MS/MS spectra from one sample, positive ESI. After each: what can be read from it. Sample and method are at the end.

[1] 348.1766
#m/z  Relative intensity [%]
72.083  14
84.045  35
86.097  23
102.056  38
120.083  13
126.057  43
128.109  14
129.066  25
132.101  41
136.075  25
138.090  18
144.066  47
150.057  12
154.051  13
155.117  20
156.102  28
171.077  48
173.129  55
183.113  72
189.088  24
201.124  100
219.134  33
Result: Ion C14H26N3O7+, likely [M+H]+ of C14H25N3O7; structure open. (p = 0.96). RT = 63 s.
Peaks:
  219.134 C9H19N2O4+ (C5H7NO3 lost)
  201.124 C9H17N2O3+ (C5H9NO4 lost)
  189.088 C7H13N2O4+ (C7H13NO3 lost)
  183.113 C9H15N2O2+ (C5H11NO5 lost)
  173.129 C8H17N2O2+ (C6H9NO5 lost)
  171.077 C7H11N2O3+ (C7H15NO4 lost)
  156.102 C8H14NO2+ (C6H12N2O5 lost)
  155.117 C8H15N2O+ (C6H11NO6 lost)
  144.066 C6H10NO3+
  136.075 C8H10NO+
  132.101 C6H14NO2+
  129.066 C5H9N2O2+
  86.097 C5H12N+
  84.045 C4H6NO+
Possible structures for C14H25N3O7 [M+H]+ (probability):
  Glu-Ser-Ile, CCC(C)C(NC(=O)C(CO)NC(=O)C(N)CCC(=O)O)C(=O)O, p=0.08
  Glu-Ser-Leu, CC(C)CC(NC(=O)C(CO)NC(=O)C(N)CCC(=O)O)C(=O)O, p=0.07
  other, p=0.85

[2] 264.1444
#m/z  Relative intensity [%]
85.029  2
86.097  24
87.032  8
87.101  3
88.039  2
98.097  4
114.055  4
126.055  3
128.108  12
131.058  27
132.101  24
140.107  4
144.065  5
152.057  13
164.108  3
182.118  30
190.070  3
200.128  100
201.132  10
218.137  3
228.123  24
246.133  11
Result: Ion C11H22NO6+, likely [M+H]+ of C11H21NO6; structure open. (p = 0.98). RT = 24 s.
Peaks:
  246.133 C11H20NO5+ (H2O lost)
  228.123 C11H18NO4+ (2 H2O lost)
  200.128 C10H18NO3+ (CH2O2 + H2O lost)
  182.118 C10H16NO2+ (CH6O4 lost)
  144.065 C6H10NO3+ (C5H12O3 lost)
  132.101 C6H14NO2+ (C5H8O4 lost)
  98.097 C6H12N+ (C5H10O6 lost)
  86.097 C5H12N+ (C6H10O6 lost)
Possible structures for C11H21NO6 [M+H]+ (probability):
  CC(C)CC(NCC(=O)C(O)C(O)CO)C(=O)O, p=0.19
  CC(C)CC(NCC1(O)OCC(O)C1O)C(=O)O (in silico), p=0.16
  other, p=0.65

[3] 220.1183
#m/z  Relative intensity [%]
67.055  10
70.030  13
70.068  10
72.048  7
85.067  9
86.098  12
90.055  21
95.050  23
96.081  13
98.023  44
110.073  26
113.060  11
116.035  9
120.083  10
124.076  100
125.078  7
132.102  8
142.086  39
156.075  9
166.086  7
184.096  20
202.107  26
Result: Formula C9H17NO5, ion [M+H]+. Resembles pantothenic acid (CC(C)(CO)C(O)C(=O)NCCC(=O)O) but not peak for peak; possibly an isomer. RT = 39 s.
Peaks:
  202.107 C9H16NO4+ (H2O lost)
  184.096 C9H14NO3+ (2 H2O lost)
  142.086 C7H12NO2+ (C2H6O3 lost)
  124.076 C7H10NO+ (C2H8O4 lost)
  116.035 C4H6NO3+ (C5H12O2 lost)
  113.060 C6H9O2+ (C3H9NO3 lost)
  98.023 C4H4NO2+ (C5H14O3 lost)
  96.081 C6H10N+ (C3H8O5 lost)
  90.055 C3H8NO2+ (C6H10O3 lost)

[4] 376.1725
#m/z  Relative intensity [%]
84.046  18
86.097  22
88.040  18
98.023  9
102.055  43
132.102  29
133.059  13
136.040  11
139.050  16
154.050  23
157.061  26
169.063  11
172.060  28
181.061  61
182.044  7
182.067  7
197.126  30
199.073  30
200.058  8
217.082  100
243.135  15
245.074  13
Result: Ion C15H26N3O8+, likely [M+H]+ of C15H25N3O8; structure open. (p = 0.97). RT = 69 s.
Peaks:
  243.135 C11H19N2O4+ (C4H7NO4 lost)
  217.082 C8H13N2O5+ (C7H13NO3 lost)
  182.044 C8H8NO4+ (C7H18N2O4 lost)
  181.061 C8H9N2O3+ (C7H17NO5 lost)
  172.060 C7H10NO4+
  169.063 C10H7N3+•
  157.061 C6H9N2O3+
  154.050 C7H8NO3+
  139.050 C6H7N2O2+
  136.040 C7H6NO2+
  132.102 C6H14NO2+
  102.055 C4H8NO2+
  98.023 C4H4NO2+
  86.097 C5H12N+
Possible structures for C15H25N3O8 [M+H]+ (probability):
  Asp-Glu-Leu, CC(C)CC(NC(=O)C(CCC(=O)O)NC(=O)C(N)CC(=O)O)C(=O)O, p=0.10
  Asp-Glu-Ile, CCC(C)C(NC(=O)C(CCC(=O)O)NC(=O)C(N)CC(=O)O)C(=O)O, p=0.07
  Glu-Asp-Ile, CCC(C)C(NC(=O)C(CC(=O)O)NC(=O)C(N)CCC(=O)O)C(=O)O, p=0.04
  other, p=0.79

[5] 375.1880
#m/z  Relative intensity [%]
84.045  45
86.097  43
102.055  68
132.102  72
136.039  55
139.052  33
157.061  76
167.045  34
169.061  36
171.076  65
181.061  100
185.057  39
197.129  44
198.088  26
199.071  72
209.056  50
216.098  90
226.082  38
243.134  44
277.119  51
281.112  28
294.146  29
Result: Ion C15H27N4O7+, likely [M+H]+ of C15H26N4O7; structure open. (p = 0.98). RT = 55 s.
Peaks:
  294.146 C14H20N3O4+ (CH7NO3 lost)
  281.112 C13H17N2O5+ (C2H10N2O2 lost)
  243.134 C11H19N2O4+ (C4H8N2O3 lost)
  226.082 C9H12N3O4+ (C6H15NO3 lost)
  216.098 C8H14N3O4+ (C7H13NO3 lost)
  199.071 C8H11N2O4+ (C7H16N2O3 lost)
  198.088 C8H12N3O3+ (C7H15NO4 lost)
  197.129 C10H17N2O2+ (C5H10N2O5 lost)
  181.061 C8H9N2O3+ (C7H18N2O4 lost)
  171.076 C7H11N2O3+
  169.061 C7H9N2O3+
  167.045 C7H7N2O3+
  157.061 C6H9N2O3+
  136.039 C7H6NO2+
  132.102 C6H14NO2+
  102.055 C4H8NO2+
  86.097 C5H12N+
Possible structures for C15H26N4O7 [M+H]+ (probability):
  Asn-Glu-Leu, CC(C)CC(NC(=O)C(CCC(=O)O)NC(=O)C(N)CC(N)=O)C(=O)O, p=0.13
  Asn-Glu-Ile, CCC(C)C(NC(=O)C(CCC(=O)O)NC(=O)C(N)CC(N)=O)C(=O)O, p=0.09
  other, p=0.78

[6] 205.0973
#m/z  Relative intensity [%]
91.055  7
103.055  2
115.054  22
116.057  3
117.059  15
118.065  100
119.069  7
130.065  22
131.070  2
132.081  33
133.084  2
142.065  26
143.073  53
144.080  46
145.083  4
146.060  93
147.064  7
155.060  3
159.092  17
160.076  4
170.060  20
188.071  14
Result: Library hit: Tryptophan; C11H12N2O2; [M+H]+; NC(Cc1c[nH]c2ccccc12)C(=O)O. No standard was run, so an isomer is possible. RT = 59 s.
Peaks:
  188.071 C11H10NO2+ (NH3 lost)
  170.060 C11H8NO+ (H2O + NH3 lost)
  159.092 C10H11N2+ tryptophan immonium
  146.060 C9H8NO+ (C2H5NO lost)
  144.080 C10H10N+ (CH3NO2 lost)
  143.073 C10H9N+•
  142.065 C10H8N+ (CH5NO2 lost)
  132.081 C9H10N+ (C2H3NO2 lost)
  130.065 C9H8N+ indolylmethyl (quinolinium)
  118.065 C8H8N+ (C3H5NO2 lost)
  115.054 C9H7+ (C2H6N2O2 lost)
  91.055 C7H7+ (C4H6N2O2 lost)

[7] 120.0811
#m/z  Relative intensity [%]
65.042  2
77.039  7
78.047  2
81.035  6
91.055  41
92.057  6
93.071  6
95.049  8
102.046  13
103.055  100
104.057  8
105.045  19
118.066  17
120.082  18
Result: Ion formula C8H10N+; adduct and structure open. (p = 1.00). RT = 31 s.
Peaks:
  103.055 C8H7+ (NH3 lost)
  102.046 C8H6+•
  93.071 C7H9+ (HCN lost)
  77.039 C6H5+ (C2H5N lost)

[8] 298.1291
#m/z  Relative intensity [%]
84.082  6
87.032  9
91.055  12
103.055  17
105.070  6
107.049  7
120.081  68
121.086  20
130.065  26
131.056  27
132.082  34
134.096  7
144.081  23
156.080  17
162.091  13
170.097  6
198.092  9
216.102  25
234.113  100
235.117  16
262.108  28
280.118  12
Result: Ion C14H20NO6+, likely [M+H]+ of C14H19NO6; structure open. Likely class: Carboxylic acids and derivatives. (p = 0.99). RT = 38 s.
Peaks:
  280.118 C14H18NO5+ (H2O lost)
  262.108 C14H16NO4+ (2 H2O lost)
  234.113 C13H16NO3+ (CH2O2 + H2O lost)
  216.102 C13H14NO2+ (CH6O4 lost)
  198.092 C13H12NO+ (CH8O5 lost)
  170.097 C12H12N+ (C2H8O6 lost)
  162.091 C10H12NO+ (C4H8O5 lost)
  156.080 C11H10N+ (C3H10O6 lost)
  144.081 C10H10N+ (C4H10O6 lost)
  134.096 C9H12N+ (C5H8O6 lost)
  132.082 C9H10N+ (C5H10O6 lost)
  130.065 C9H8N+ (C5H12O6 lost)
  107.049 C7H7O+ (C7H13NO5 lost)
  105.070 C8H9+ (C6H11NO6 lost)
  103.055 C8H7+ (C6H13NO6 lost)
  91.055 C7H7+
  84.082 C5H10N+
Possible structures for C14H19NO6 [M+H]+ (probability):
  O=C(O)C(Cc1ccccc1)NCC1(O)OCC(O)C1O, p=0.28
  O=CC(NC(Cc1ccccc1)C(=O)O)C(O)C(O)CO (in silico), p=0.05
  O=C(O)C(Cc1ccccc1)N=CC(O)C(O)C(O)CO (in silico), p=0.03
  other, p=0.64

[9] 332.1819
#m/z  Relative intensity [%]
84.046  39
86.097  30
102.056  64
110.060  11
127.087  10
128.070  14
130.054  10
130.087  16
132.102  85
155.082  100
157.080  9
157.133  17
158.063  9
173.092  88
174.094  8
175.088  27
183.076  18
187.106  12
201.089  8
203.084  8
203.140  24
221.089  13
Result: Ion C14H26N3O6+, likely [M+H]+ of C14H25N3O6; structure open. (p = 0.99). RT = 71 s.
Peaks:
  203.140 C9H19N2O3+ (C5H7NO3 lost)
  183.076 C8H11N2O3+ (C6H15NO3 lost)
  173.092 C7H13N2O3+ (C7H13NO3 lost)
  157.133 C8H17N2O+ (C6H9NO5 lost)
  155.082 C7H11N2O2+ (C7H15NO4 lost)
  132.102 C6H14NO2+
  127.087 C6H11N2O+
  110.060 C6H8NO+
  102.056 C4H8NO2+
  86.097 C5H12N+
Possible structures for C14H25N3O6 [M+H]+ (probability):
  Glu-Ala-Leu, CC(C)CC(NC(=O)C(C)NC(=O)C(N)CCC(=O)O)C(=O)O, p=0.08
  Glu-Ala-Ile, CCC(C)C(NC(=O)C(C)NC(=O)C(N)CCC(=O)O)C(=O)O, p=0.04
  other, p=0.88

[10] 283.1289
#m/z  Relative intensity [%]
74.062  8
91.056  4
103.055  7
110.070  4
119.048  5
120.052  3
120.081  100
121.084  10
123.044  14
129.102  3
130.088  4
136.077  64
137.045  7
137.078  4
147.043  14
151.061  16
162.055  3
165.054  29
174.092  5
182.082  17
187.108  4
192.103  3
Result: Ion C13H19N2O5+, likely [M+H]+ of C13H18N2O5; structure open. Likely class: Carboxylic acids and derivatives. (p = 0.94). RT = 30 s.
Peaks:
  174.092 C11H12NO+ (C2H7NO4 lost)
  165.054 C9H9O3+ (C4H10N2O2 lost)
  151.061 C5H11O5+ (C8H8N2 lost)
  147.043 C9H7O2+ (C4H12N2O3 lost)
  137.045 C4H9O5+ (C9H10N2 lost)
  136.077 C8H10NO+ (C5H9NO4 lost)
  123.044 C7H7O2+ (C6H12N2O3 lost)
  103.055 C8H7+ (C5H12N2O5 lost)
Possible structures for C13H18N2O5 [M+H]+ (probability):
  Thr-Tyr, CC(O)C(N)C(=O)NC(Cc1ccc(O)cc1)C(=O)O, p=0.11
  other, p=0.89

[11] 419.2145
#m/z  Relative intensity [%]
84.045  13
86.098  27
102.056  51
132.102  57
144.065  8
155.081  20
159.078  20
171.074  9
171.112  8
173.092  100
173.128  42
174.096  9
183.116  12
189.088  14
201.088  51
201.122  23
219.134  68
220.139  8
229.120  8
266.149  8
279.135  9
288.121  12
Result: Ion C17H31N4O8+, likely [M+H]+ of C17H30N4O8; structure open. Likely class: Polypeptides. (p = 0.97). RT = 74 s.
Peaks:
  266.149 C13H20N3O3+ (C4H11NO5 lost)
  219.134 C9H19N2O4+
  201.088 C8H13N2O4+
  173.128 C8H17N2O2+
  173.092 C7H13N2O3+
  159.078 C9H9N3+•
  155.081 C7H11N2O2+
  144.065 C6H10NO3+
  132.102 C6H14NO2+
  102.056 C4H8NO2+
  84.045 C4H6NO+
Possible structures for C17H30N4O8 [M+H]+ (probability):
  CC(C)CC(NC(=O)C(CO)NC(=O)C(CCC(=O)O)NC(=O)C(C)N)C(=O)O (in silico), p=0.13
  CCC(C)C(NC(=O)C(CO)NC(=O)C(CCC(=O)O)NC(=O)C(C)N)C(=O)O (in silico), p=0.04
  other, p=0.83

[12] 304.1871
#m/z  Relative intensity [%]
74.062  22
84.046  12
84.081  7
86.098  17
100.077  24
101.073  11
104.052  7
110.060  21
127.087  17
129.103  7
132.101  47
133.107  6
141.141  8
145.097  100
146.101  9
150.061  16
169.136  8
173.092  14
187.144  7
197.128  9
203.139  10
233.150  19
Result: Ion C13H26N3O5+, likely [M+H]+ of C13H25N3O5; structure open. Likely class: Polypeptides. (p = 0.96). RT = 69 s.
Peaks:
  233.150 C10H21N2O4+ (C3H5NO lost)
  203.139 C9H19N2O3+ (C4H7NO2 lost)
  197.128 C10H17N2O2+ (C3H9NO3 lost)
  187.144 C9H19N2O2+ (C4H7NO3 lost)
  173.092 C7H13N2O3+ (C6H13NO2 lost)
  145.097 C6H13N2O2+ (C7H13NO3 lost)
  132.101 C6H14NO2+ (C7H12N2O3 lost)
  129.103 C6H13N2O+ (C7H13NO4 lost)
  127.087 C6H11N2O+ (C7H15NO4 lost)
  110.060 C6H8NO+ (C7H18N2O4 lost)
  100.077 C5H10NO+
  84.081 C5H10N+
Possible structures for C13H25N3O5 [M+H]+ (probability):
  Ala-Thr-Leu, CC(C)CC(NC(=O)C(NC(=O)C(C)N)C(C)O)C(=O)O, p=0.10
  Thr-Ala-Leu, CC(C)CC(NC(=O)C(C)NC(=O)C(N)C(C)O)C(=O)O, p=0.06
  Ala-Thr-Ile, CCC(C)C(NC(=O)C(NC(=O)C(C)N)C(C)O)C(=O)O, p=0.04
  other, p=0.80

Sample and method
Source: Mus musculus
Instrument: impact
Preparation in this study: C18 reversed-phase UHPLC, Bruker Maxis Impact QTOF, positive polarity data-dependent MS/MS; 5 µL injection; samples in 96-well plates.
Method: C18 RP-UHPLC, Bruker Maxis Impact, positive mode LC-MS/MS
